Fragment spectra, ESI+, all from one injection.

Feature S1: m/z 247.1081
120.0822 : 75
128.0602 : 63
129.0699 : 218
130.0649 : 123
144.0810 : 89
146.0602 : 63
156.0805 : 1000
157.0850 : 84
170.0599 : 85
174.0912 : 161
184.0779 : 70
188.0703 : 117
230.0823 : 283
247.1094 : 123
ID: Ion C13H15N2O3+, likely [M+H]+ of C13H14N2O3; structure open. tR 80 s.
Fragment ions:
120.0822 C8H10N+
129.0699 C10H9+
130.0649 C9H8N+
144.0810 C10H10N+
146.0602 C9H8NO+
156.0805 C11H10N+
170.0599 C11H8NO+
174.0912 C11H12NO+
188.0703 C11H10NO2+
230.0823 C13H12NO3+
247.1094 precursor
Ranked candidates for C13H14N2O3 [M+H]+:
O=C(O)C1Cc2c([nH]c3ccccc23)C(CO)N1: 0.43
2-amino-5-(1H-indol-3-yl)-4-oxopentanoic acid, NC(CC(=O)Cc1c[nH]c2ccccc12)C(=O)O: 0.04
something else: 0.53

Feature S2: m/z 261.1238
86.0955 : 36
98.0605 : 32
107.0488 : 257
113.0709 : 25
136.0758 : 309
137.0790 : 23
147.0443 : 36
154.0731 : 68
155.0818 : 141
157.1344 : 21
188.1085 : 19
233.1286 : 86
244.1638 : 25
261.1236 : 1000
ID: Tentative: cyclo(tyrosyl-prolyl) (C14H16N2O3, [M+H]+), O=C1NC(Cc2ccc(O)cc2)C(=O)N2CCCC12, or a close isomer. tR 82 s.
Fragment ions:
98.0605 C5H8NO+
107.0488 C7H7O+
113.0709 C5H9N2O+
136.0758 C8H10NO+
147.0443 C9H7O2+
155.0818 C7H11N2O2+
188.1085 C12H14NO+
233.1286 C13H17N2O2+
261.1236 precursor

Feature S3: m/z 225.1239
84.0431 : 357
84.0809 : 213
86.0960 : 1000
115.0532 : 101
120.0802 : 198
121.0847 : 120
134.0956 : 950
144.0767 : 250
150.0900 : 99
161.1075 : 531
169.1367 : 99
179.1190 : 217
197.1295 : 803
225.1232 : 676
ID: The ion is C11H17N2O3+. tR 73 s.
Fragment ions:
84.0431 C4H6NO+
84.0809 C5H10N+
86.0960 C5H12N+
115.0532 C9H7+
120.0802 C8H10N+
121.0847 C5H13O3+
134.0956 C9H12N+
150.0900 C9H12NO+
161.1075 C10H13N2+
179.1190 C10H15N2O+
197.1295 C10H17N2O2+
225.1232 precursor
Ranked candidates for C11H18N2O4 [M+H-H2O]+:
Pyroglutamylleucine, CC(C)CC(NC(=O)C1CCC(=O)N1)C(=O)O: 0.17
CC(C)CC1NC(=O)C(CCC(=O)O)NC1=O: 0.06
3-(5-butan-2-yl-3,6-dioxopiperazin-2-yl)propanoic acid, CCC(C)C1NC(=O)C(CCC(=O)O)NC1=O: 0.04
something else: 0.73

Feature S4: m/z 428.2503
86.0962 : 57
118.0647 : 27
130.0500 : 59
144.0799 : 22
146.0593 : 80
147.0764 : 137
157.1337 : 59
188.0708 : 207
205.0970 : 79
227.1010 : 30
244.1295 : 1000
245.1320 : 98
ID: Ion C19H34N5O6+, likely [M+H]+ of C19H33N5O6; structure open. Likely class: Polypeptides. tR 53 s.
Fragment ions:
86.0962 C5H12N+
130.0500 C5H8NO3+
146.0593 C9H8NO+
147.0764 C5H11N2O3+
157.1337 C8H17N2O+
188.0708 C11H10NO2+
205.0970 C11H13N2O2+
244.1295 C10H18N3O4+
Ranked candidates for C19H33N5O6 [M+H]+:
CC(C)CC(NC(=O)C(C)N)C(=O)N1CCCC1C(=O)NC(CCC(N)=O)C(=O)O (in silico): 0.13
CCC(C)C(NC(=O)C(C)N)C(=O)N1CCCC1C(=O)NC(CCC(N)=O)C(=O)O (in silico): 0.08
something else: 0.79

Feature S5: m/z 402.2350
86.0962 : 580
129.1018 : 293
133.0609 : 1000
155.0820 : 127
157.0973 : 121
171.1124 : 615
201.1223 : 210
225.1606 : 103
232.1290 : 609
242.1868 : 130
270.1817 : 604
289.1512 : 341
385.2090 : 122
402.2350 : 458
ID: Ion C17H32N5O6+, likely [M+H]+ of C17H31N5O6; structure open. Likely class: Polypeptides. tR 58 s.
Fragment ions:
86.0962 C5H12N+
129.1018 C6H13N2O+
133.0609 C4H9N2O3+
155.0820 C7H11N2O2+
157.0973 C7H13N2O2+
171.1124 C8H15N2O2+
201.1223 C9H17N2O3+
225.1606 C12H21N2O2+
232.1290 C9H18N3O4+
242.1868 C12H24N3O2+
270.1817 C13H24N3O3+
385.2090 C17H29N4O6+
402.2350 precursor
Ranked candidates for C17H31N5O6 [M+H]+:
CCC(C)C(N)C(=O)NCC(=O)NC(C(=O)NC(CC(N)=O)C(=O)O)C(C)C (in silico): 0.07
CC(C)CC(N)C(=O)NCC(=O)NC(C(=O)NC(CC(N)=O)C(=O)O)C(C)C (in silico): 0.05
something else: 0.88

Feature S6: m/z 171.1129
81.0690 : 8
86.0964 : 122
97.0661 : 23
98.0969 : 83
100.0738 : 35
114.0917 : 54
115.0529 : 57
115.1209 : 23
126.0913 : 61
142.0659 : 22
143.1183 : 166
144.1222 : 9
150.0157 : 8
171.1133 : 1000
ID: Ion C8H15N2O2+, likely [M+H]+ of C8H14N2O2; structure open. Likely class: Carboxylic acids and derivatives. tR 54 s.
Fragment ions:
81.0690 C6H9+
86.0964 C5H12N+
97.0661 C6H9O+
98.0969 C6H12N+
114.0917 C6H12NO+
126.0913 C7H12NO+
143.1183 C7H15N2O+
171.1133 precursor
Ranked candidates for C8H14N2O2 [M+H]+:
CCC(C)C1NC(=O)CNC1=O: 0.23
3-(2-methylpropyl)piperazine-2,5-dione, CC(C)CC1NC(=O)CNC1=O: 0.18
3,3-diethylpiperazine-2,5-dione, CCC1(CC)NC(=O)CNC1=O: 0.08
3-butylpiperazine-2,5-dione, CCCCC1NC(=O)CNC1=O: 0.05
something else: 0.46

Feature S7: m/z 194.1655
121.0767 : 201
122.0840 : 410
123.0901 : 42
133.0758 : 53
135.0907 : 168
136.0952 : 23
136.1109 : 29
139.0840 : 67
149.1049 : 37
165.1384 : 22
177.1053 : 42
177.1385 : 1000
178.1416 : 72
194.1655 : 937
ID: Ion C11H20N3+, likely [M+H]+ of C11H19N3; structure open. Likely class: Diazines. tR 77 s.
Fragment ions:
121.0767 C7H9N2+
135.0907 C8H11N2+
177.1385 C11H17N2+
194.1655 precursor

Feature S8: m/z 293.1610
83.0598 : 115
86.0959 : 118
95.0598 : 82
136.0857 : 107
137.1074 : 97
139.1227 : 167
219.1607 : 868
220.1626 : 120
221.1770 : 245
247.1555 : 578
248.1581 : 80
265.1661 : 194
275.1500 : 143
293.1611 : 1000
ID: The ion is C14H21N4O3+. tR 52 s.
Fragment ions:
83.0598 C4H7N2+
86.0959 C5H12N+
95.0598 C5H7N2+
136.0857 C7H10N3+
137.1074 C8H13N2+
139.1227 C8H15N2+
219.1607 C12H19N4+
221.1770 C12H21N4+
247.1555 C13H19N4O+
265.1661 C13H21N4O2+
275.1500 C14H19N4O2+
293.1611 precursor
Ranked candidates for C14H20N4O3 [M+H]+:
CC(C)CC1NC=CN(C(Cc2cnc[nH]2)C(=O)O)C1=O (in silico): 0.10
something else: 0.90

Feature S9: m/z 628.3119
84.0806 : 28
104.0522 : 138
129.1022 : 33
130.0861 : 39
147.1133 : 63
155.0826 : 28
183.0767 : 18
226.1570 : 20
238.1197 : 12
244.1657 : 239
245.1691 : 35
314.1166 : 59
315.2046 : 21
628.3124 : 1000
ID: Ion C27H46N7O8S+, likely [M+H]+ of C27H45N7O8S; structure open. Likely class: Polypeptides. tR 81 s.
Fragment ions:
84.0806 C5H10N+
104.0522 C4H10NS+
129.1022 C6H13N2O+
130.0861 C6H12NO2+
147.1133 C6H15N2O2+
155.0826 C7H11N2O2+
183.0767 C8H11N2O3+
244.1657 C11H22N3O3+
628.3124 precursor
Ranked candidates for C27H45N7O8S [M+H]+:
CSCCC(NC(=O)C(C)NC(=O)C1CCC(=O)N1)C(=O)NC(C)C(=O)N1CCCC1C(=O)NC(CCCCN)C(=O)O (in silico): 0.20
something else: 0.80

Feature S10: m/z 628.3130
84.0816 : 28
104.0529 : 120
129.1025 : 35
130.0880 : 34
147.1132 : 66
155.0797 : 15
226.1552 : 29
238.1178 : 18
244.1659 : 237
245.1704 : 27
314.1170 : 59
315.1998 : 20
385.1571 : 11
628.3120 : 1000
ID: Ion C27H46N7O8S+, likely [M+H]+ of C27H45N7O8S; structure open. Likely class: Polypeptides. tR 80 s.
Fragment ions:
84.0816 C5H10N+
104.0529 C4H10NS+
129.1025 C6H13N2O+
147.1132 C6H15N2O2+
226.1552 C11H20N3O2+
238.1178 C11H16N3O3+
244.1659 C11H22N3O3+
628.3120 precursor
Ranked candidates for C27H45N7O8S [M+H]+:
CSCCC(NC(=O)C(C)NC(=O)C1CCC(=O)N1)C(=O)NC(C)C(=O)N1CCCC1C(=O)NC(CCCCN)C(=O)O (in silico): 0.20
something else: 0.80

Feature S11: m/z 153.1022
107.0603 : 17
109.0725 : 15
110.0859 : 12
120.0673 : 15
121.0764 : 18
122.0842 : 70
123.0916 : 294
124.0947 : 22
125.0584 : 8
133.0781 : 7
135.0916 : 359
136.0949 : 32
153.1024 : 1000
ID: The ion is C8H13N2O+. tR 67 s.
Fragment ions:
107.0603 C6H7N2+
121.0764 C7H9N2+
123.0916 C7H11N2+
135.0916 C8H11N2+
153.1024 precursor

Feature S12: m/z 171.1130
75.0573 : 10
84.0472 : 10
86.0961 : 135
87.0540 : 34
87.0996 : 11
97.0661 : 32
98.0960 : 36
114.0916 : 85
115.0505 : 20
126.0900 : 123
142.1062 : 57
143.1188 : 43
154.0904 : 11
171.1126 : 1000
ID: Ion C8H15N2O2+, likely [M+H]+ of C8H14N2O2; structure open. Likely class: Carboxylic acids and derivatives. tR 63 s.
Fragment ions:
86.0961 C5H12N+
87.0540 C3H7N2O+
97.0661 C6H9O+
98.0960 C6H12N+
114.0916 C6H12NO+
115.0505 C4H7N2O2+
126.0900 C7H12NO+
143.1188 C7H15N2O+
171.1126 precursor
Ranked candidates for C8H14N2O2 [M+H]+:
3-(2-methylpropyl)piperazine-2,5-dione, CC(C)CC1NC(=O)CNC1=O: 0.35
CCC(C)C1NC(=O)CNC1=O: 0.15
something else: 0.50

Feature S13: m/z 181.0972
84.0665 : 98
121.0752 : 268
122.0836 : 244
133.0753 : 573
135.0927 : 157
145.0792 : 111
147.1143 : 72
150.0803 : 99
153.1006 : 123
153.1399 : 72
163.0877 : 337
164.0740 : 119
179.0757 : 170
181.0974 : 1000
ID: The ion is C9H13N2O2+. tR 67 s.
Fragment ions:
121.0752 C7H9N2+
133.0753 C8H9N2+
135.0927 C8H11N2+
153.1006 C8H13N2O+
163.0877 C9H11N2O+
181.0974 precursor

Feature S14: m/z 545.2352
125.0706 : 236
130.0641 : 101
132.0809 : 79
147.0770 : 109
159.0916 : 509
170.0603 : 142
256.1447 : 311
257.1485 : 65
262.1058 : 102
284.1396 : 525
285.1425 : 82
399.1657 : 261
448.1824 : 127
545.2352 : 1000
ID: Ion C25H33N6O8+, likely [M+H]+ of C25H32N6O8; structure open. Likely class: Polypeptides. tR 78 s.
Fragment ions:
125.0706 C6H9N2O+
130.0641 C9H8N+
132.0809 C9H10N+
147.0770 C5H11N2O3+
159.0916 C10H11N2+
170.0603 C11H8NO+
256.1447 C15H18N3O+
284.1396 C16H18N3O2+
448.1824 C20H26N5O7+
545.2352 precursor
Ranked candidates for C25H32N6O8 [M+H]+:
NC(=O)CCC(NC(=O)C(CC(=O)O)NC(=O)C(Cc1c[nH]c2ccccc12)NC(=O)C1CCCN1)C(=O)O (in silico): 0.21
something else: 0.79

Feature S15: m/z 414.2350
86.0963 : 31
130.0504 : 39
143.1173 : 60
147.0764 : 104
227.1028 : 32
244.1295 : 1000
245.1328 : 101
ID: Ion C18H32N5O6+, likely [M+H]+ of C18H31N5O6; structure open. Likely class: Polypeptides. tR 60 s.
Fragment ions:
143.1173 C7H15N2O+
147.0764 C5H11N2O3+
244.1295 C10H18N3O4+
Ranked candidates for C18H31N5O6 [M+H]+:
CCC(C)C(NC(=O)CN)C(=O)N1CCCC1C(=O)NC(CCC(N)=O)C(=O)O (in silico): 0.11
CC(C)CC(NC(=O)CN)C(=O)N1CCCC1C(=O)NC(CCC(N)=O)C(=O)O (in silico): 0.05
something else: 0.84

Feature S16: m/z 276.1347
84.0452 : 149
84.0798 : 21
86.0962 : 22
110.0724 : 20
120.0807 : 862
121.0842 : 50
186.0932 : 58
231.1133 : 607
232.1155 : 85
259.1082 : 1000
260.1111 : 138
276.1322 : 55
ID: The ion is C14H18N3O3+. Likely class: Carboxylic acids and derivatives. tR 70 s.
Fragment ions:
84.0452 C4H6NO+
120.0807 C8H10N+
231.1133 C13H15N2O2+
259.1082 C14H15N2O3+
276.1322 precursor
Ranked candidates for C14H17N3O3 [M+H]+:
Cyclo(S-Phe-S-Gln), NC(=O)CCC1NC(=O)C(Cc2ccccc2)NC1=O: 0.30
something else: 0.70

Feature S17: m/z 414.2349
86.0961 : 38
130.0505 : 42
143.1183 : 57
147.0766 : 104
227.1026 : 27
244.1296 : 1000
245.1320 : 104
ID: Ion C18H32N5O6+, likely [M+H]+ of C18H31N5O6; structure open. Likely class: Polypeptides. tR 59 s.
Fragment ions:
130.0505 C5H8NO3+
143.1183 C7H15N2O+
147.0766 C5H11N2O3+
244.1296 C10H18N3O4+
Ranked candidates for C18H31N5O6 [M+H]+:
CCC(C)C(NC(=O)CN)C(=O)N1CCCC1C(=O)NC(CCC(N)=O)C(=O)O (in silico): 0.11
CC(C)CC(NC(=O)CN)C(=O)N1CCCC1C(=O)NC(CCC(N)=O)C(=O)O (in silico): 0.05
something else: 0.84

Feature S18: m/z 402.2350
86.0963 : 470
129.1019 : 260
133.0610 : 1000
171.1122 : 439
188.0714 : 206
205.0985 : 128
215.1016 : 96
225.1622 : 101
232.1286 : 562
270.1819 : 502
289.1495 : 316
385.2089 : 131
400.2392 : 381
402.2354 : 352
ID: Ion C17H32N5O6+, likely [M+H]+ of C17H31N5O6; structure open. Likely class: Polypeptides. tR 55 s.
Fragment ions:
86.0963 C5H12N+
129.1019 C6H13N2O+
133.0610 C4H9N2O3+
171.1122 C8H15N2O2+
188.0714 C11H10NO2+
205.0985 C11H13N2O2+
215.1016 C9H15N2O4+
232.1286 C9H18N3O4+
270.1819 C13H24N3O3+
289.1495 C11H21N4O5+
385.2089 C17H29N4O6+
402.2354 precursor
Ranked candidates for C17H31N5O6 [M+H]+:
CCC(C)C(N)C(=O)NCC(=O)NC(C(=O)NC(CC(N)=O)C(=O)O)C(C)C (in silico): 0.07
CC(C)CC(N)C(=O)NCC(=O)NC(C(=O)NC(CC(N)=O)C(=O)O)C(C)C (in silico): 0.05
something else: 0.88

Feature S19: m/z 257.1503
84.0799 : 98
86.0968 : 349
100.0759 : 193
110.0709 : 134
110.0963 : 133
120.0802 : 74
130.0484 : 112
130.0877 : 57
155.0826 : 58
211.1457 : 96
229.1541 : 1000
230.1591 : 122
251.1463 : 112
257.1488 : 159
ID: Tentative composition C12H21N2O4+. tR 68 s.
Fragment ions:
84.0799 C5H10N+
86.0968 C5H12N+
100.0759 C5H10NO+
110.0963 C7H12N+
120.0802 C8H10N+
130.0484 C5H8NO3+
130.0877 C6H12NO2+
155.0826 C7H11N2O2+
211.1457 C11H19N2O2+
229.1541 C11H21N2O3+
257.1488 precursor

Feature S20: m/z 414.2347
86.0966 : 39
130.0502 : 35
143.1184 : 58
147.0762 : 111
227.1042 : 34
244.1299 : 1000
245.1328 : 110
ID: Ion C18H32N5O6+, likely [M+H]+ of C18H31N5O6; structure open. Likely class: Polypeptides. tR 58 s.
Fragment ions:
143.1184 C7H15N2O+
147.0762 C5H11N2O3+
244.1299 C10H18N3O4+
Ranked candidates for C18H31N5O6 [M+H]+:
CCC(C)C(NC(=O)CN)C(=O)N1CCCC1C(=O)NC(CCC(N)=O)C(=O)O (in silico): 0.11
CC(C)CC(NC(=O)CN)C(=O)N1CCCC1C(=O)NC(CCC(N)=O)C(=O)O (in silico): 0.05
something else: 0.84

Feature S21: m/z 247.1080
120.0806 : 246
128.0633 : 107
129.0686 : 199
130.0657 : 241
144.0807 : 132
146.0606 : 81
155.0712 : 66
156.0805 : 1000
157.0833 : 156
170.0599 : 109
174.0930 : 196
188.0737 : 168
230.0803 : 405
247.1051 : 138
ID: Ion C13H15N2O3+, likely [M+H]+ of C13H14N2O3; structure open. tR 83 s.
Fragment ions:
120.0806 C8H10N+
129.0686 C10H9+
130.0657 C9H8N+
144.0807 C10H10N+
146.0606 C9H8NO+
155.0712 C8H11O3+
156.0805 C11H10N+
170.0599 C11H8NO+
230.0803 C13H12NO3+
247.1051 precursor
Ranked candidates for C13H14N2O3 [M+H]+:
O=C(O)C1Cc2c([nH]c3ccccc23)C(CO)N1: 0.50
O=C(O)C1Cc2c([nH]c3ccccc23)CN1CO: 0.04
N-Acetyltryptophan, CC(=O)NC(Cc1c[nH]c2ccccc12)C(=O)O: 0.03
something else: 0.43

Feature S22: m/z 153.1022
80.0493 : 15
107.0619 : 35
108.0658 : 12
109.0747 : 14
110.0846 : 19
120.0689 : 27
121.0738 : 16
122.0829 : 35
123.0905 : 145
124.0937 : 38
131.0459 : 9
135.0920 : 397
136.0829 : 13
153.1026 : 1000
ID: The ion is C8H13N2O+. tR 66 s.
Fragment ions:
107.0619 C6H7N2+
123.0905 C7H11N2+
135.0920 C8H11N2+
153.1026 precursor

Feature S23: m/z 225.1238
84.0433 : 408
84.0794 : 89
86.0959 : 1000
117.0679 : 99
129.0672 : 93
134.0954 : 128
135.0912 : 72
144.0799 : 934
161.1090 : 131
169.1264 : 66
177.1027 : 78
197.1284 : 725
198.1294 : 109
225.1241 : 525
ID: The ion is C11H17N2O3+. tR 67 s.
Fragment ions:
84.0433 C4H6NO+
84.0794 C5H10N+
86.0959 C5H12N+
129.0672 C5H9N2O2+
134.0954 C9H12N+
135.0912 C8H11N2+
144.0799 C10H10N+
177.1027 C10H13N2O+
197.1284 C10H17N2O2+
225.1241 precursor

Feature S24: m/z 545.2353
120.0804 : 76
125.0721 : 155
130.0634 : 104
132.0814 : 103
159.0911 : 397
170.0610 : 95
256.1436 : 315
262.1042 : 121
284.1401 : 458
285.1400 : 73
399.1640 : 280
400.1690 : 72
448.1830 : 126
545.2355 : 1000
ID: Ion C25H33N6O8+, likely [M+H]+ of C25H32N6O8; structure open. Likely class: Polypeptides. tR 79 s.
Fragment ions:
120.0804 C8H10N+
125.0721 C6H9N2O+
130.0634 C9H8N+
132.0814 C9H10N+
159.0911 C10H11N2+
170.0610 C11H8NO+
256.1436 C15H18N3O+
262.1042 C9H16N3O6+
448.1830 C20H26N5O7+
545.2355 precursor
Ranked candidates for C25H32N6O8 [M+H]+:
NC(=O)CCC(NC(=O)C(CC(=O)O)NC(=O)C(Cc1c[nH]c2ccccc12)NC(=O)C1CCCN1)C(=O)O (in silico): 0.21
something else: 0.79

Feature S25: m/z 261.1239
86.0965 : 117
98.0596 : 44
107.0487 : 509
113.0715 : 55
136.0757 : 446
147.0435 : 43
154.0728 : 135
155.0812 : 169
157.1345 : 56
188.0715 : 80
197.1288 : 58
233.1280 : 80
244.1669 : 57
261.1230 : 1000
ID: Level 3: C14H16N2O3 | [M+H]+ | cyclo(tyrosyl-prolyl) or isomer | O=C1NC(Cc2ccc(O)cc2)C(=O)N2CCCC12. tR 82 s.
Fragment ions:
98.0596 C5H8NO+
107.0487 C7H7O+
113.0715 C5H9N2O+
136.0757 C8H10NO+
147.0435 C9H7O2+
155.0812 C7H11N2O2+
233.1280 C13H17N2O2+
261.1230 precursor

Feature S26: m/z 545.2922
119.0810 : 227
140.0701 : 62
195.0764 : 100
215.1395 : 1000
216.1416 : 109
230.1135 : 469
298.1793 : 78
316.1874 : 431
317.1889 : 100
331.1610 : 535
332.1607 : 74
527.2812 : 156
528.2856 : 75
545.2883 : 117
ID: Ion C23H41N6O9+, likely [M+H]+ of C23H40N6O9; structure open. Likely class: Carboxylic acids and derivatives. tR 59 s.
Fragment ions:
119.0810 C4H11N2O2+
140.0701 C7H10NO2+
195.0764 C9H11N2O3+
215.1395 C10H19N2O3+
230.1135 C9H16N3O4+
298.1793 C19H24NO2+
331.1610 C13H23N4O6+
527.2812 C23H39N6O8+
545.2883 precursor
Ranked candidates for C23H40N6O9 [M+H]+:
CC(C)C(NC(=O)C1CCCN1C(=O)C(NC(=O)C(CCC(N)=O)NC(=O)C(N)C(C)O)C(C)O)C(=O)O (in silico): 0.22
something else: 0.78

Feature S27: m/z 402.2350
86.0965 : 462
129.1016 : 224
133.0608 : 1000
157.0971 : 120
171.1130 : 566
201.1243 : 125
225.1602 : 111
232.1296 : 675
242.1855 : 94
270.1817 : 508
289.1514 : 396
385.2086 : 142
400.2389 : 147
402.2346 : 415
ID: Ion C17H32N5O6+, likely [M+H]+ of C17H31N5O6; structure open. tR 57 s.
Fragment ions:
86.0965 C5H12N+
129.1016 C6H13N2O+
133.0608 C4H9N2O3+
157.0971 C7H13N2O2+
171.1130 C8H15N2O2+
201.1243 C9H17N2O3+
225.1602 C12H21N2O2+
232.1296 C9H18N3O4+
242.1855 C12H24N3O2+
270.1817 C13H24N3O3+
385.2086 C17H29N4O6+
402.2346 precursor
Ranked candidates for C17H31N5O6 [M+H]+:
CCC(C)C(N)C(=O)NCC(=O)NC(C(=O)NC(CC(N)=O)C(=O)O)C(C)C (in silico): 0.07
CC(C)CC(N)C(=O)NCC(=O)NC(C(=O)NC(CC(N)=O)C(=O)O)C(C)C (in silico): 0.05
something else: 0.88

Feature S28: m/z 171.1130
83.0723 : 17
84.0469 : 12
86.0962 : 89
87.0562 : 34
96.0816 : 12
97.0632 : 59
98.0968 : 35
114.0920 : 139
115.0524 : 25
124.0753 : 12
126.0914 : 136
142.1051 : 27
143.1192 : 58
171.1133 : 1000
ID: Ion C8H15N2O2+, likely [M+H]+ of C8H14N2O2; structure open. Likely class: Carboxylic acids and derivatives. tR 62 s.
Fragment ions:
86.0962 C5H12N+
87.0562 C3H7N2O+
96.0816 C6H10N+
97.0632 C6H9O+
98.0968 C6H12N+
114.0920 C6H12NO+
124.0753 C7H10NO+
126.0914 C7H12NO+
143.1192 C7H15N2O+
171.1133 precursor
Ranked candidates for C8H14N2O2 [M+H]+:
3-(2-methylpropyl)piperazine-2,5-dione, CC(C)CC1NC(=O)CNC1=O: 0.35
CCC(C)C1NC(=O)CNC1=O: 0.15
something else: 0.50

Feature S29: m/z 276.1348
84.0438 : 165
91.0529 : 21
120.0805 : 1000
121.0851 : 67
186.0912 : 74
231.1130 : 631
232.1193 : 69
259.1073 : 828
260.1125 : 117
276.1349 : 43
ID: The ion is C14H18N3O3+. Likely class: Carboxylic acids and derivatives. tR 73 s.
Fragment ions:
84.0438 C4H6NO+
120.0805 C8H10N+
186.0912 C12H12NO+
231.1130 C13H15N2O2+
259.1073 C14H15N2O3+
276.1349 precursor
Ranked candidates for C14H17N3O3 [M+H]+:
Cyclo(S-Phe-S-Gln), NC(=O)CCC1NC(=O)C(Cc2ccccc2)NC1=O: 0.30
something else: 0.70

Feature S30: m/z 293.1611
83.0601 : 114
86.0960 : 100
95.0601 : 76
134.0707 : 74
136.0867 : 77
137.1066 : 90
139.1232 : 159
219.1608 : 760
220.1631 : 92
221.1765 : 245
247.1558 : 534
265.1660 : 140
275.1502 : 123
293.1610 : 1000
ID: The ion is C14H21N4O3+. Likely class: Carboxylic acids and derivatives. tR 53 s.
Fragment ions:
83.0601 C4H7N2+
86.0960 C5H12N+
95.0601 C5H7N2+
134.0707 C7H8N3+
136.0867 C7H10N3+
137.1066 C8H13N2+
139.1232 C8H15N2+
219.1608 C12H19N4+
221.1765 C12H21N4+
247.1558 C13H19N4O+
265.1660 C13H21N4O2+
275.1502 C14H19N4O2+
293.1610 precursor
Ranked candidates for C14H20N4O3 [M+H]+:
CC(C)CC1NC=CN(C(Cc2cnc[nH]2)C(=O)O)C1=O (in silico): 0.10
something else: 0.90

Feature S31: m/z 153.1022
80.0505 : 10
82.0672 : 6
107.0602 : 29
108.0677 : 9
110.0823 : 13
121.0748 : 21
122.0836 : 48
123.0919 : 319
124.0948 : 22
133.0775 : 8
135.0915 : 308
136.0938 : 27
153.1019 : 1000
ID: The ion is C8H13N2O+. tR 67 s.
Fragment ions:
107.0602 C6H7N2+
121.0748 C7H9N2+
123.0919 C7H11N2+
135.0915 C8H11N2+
153.1019 precursor

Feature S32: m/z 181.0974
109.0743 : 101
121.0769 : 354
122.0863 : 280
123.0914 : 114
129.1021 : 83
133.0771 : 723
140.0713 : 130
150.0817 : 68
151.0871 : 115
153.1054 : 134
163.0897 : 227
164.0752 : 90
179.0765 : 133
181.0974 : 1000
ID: The ion is C9H13N2O2+. tR 66 s.
Fragment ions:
109.0743 C6H9N2+
121.0769 C7H9N2+
133.0771 C8H9N2+
140.0713 C7H10NO2+
151.0871 C8H11N2O+
181.0974 precursor

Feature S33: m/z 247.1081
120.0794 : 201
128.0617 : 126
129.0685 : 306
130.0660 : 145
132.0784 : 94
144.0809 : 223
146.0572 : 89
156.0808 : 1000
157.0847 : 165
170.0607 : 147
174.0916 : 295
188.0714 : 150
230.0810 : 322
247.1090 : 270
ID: Ion C13H15N2O3+, likely [M+H]+ of C13H14N2O3; structure open. tR 82 s.
Fragment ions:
120.0794 C8H10N+
129.0685 C10H9+
130.0660 C9H8N+
144.0809 C10H10N+
156.0808 C11H10N+
170.0607 C11H8NO+
174.0916 C11H12NO+
188.0714 C11H10NO2+
230.0810 C13H12NO3+
247.1090 precursor
Ranked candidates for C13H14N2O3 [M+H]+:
O=C(O)C1Cc2c([nH]c3ccccc23)C(CO)N1: 0.43
2-amino-5-(1H-indol-3-yl)-4-oxopentanoic acid, NC(CC(=O)Cc1c[nH]c2ccccc12)C(=O)O: 0.04
something else: 0.53

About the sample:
Organism listed for the study: Escherichia coli
MS platform: maXis 4G
This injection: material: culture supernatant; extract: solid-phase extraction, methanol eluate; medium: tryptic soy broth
Data set: AMG Bloom Attack
Repository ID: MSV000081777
